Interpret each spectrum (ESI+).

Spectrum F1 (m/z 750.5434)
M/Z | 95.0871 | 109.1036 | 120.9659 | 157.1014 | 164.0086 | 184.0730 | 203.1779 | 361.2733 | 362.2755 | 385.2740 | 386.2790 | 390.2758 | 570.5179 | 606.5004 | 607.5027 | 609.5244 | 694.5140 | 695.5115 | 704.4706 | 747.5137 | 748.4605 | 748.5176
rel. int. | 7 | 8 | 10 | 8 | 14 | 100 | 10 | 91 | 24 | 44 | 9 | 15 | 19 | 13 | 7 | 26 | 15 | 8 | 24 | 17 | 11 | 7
label | - | - | - | C12H13+ | - | - | - | C23H37O3+ | - | - | - | C20H41NO4P+ | - | C37H69NO3P+ | - | C41H69O3+ | C40H73NO6P+ loss of C3H4O | - | - | - | - | -
-> The ion is C43H77NO7P+. Class: Glycerophospholipids. Confidence 0.99. It comes off at 7.8 min.

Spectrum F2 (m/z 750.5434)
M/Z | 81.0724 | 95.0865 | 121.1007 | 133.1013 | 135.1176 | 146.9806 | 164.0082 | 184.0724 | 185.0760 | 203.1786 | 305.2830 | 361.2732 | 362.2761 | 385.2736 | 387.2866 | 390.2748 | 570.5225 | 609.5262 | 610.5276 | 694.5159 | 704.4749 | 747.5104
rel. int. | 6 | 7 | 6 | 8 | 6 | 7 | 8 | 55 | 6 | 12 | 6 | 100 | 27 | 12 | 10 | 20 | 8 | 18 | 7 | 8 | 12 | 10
label | - | C7H11+ | C9H13+ | C10H13+ | C10H15+ | - | - | - | - | C15H23+ | C21H37O+ | C23H37O3+ | - | - | - | C20H41NO4P+ | C38H68NO2+ | C41H69O3+ | - | C40H73NO6P+ loss of C3H4O | C41H69O7P+• | -
-> The ion is C43H77NO7P+. Class: Glycerophospholipids. Confidence 0.99. It comes off at 8.1 min.

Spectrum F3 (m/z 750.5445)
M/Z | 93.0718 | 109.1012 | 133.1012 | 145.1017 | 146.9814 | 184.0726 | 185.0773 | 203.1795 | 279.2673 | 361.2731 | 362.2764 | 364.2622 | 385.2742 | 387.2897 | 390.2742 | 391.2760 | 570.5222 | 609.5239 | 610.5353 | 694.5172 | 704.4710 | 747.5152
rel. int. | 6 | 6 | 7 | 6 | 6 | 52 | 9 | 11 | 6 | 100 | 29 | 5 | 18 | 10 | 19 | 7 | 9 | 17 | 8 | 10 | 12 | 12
label | - | C8H13+ | C10H13+ | C11H13+ | - | - | - | C15H23+ | C19H35O+ | C23H37O3+ | - | - | - | C25H39O3+ | C24H38O4+• | - | - | C41H69O3+ | C37H73NO3P+ | C40H73NO6P+ loss of C3H4O | - | -
-> The ion is C43H77NO7P+. Class: Glycerophospholipids. Confidence 0.99. It comes off at 8.1 min.

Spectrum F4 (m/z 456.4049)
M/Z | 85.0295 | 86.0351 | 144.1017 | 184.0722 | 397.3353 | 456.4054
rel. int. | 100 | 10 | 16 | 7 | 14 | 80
label | C4H5O2+ | - | C7H14NO2+ | - | - | C27H54NO4+ (precursor)
-> Level 3: CAR 20:0 | C27H53NO4 | [M+H]+. It comes off at 8.1 min.

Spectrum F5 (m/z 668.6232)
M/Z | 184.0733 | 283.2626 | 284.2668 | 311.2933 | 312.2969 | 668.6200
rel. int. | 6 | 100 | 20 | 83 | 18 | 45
label | - | C18H35O2+ | - | C20H39O2+ | - | C41H82NO5+ (precursor)
-> Ion formula probably C41H82NO5+. It comes off at 8.2 min.

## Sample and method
Organism: Mus musculus
Acquired on: impact
Preparation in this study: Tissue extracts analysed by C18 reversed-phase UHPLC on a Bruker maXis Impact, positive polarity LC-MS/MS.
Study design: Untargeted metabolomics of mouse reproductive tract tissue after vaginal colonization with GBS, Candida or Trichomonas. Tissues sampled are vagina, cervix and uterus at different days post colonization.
Method: C18 RP-UHPLC positive maXis Impact
Material: uterus
Keywords: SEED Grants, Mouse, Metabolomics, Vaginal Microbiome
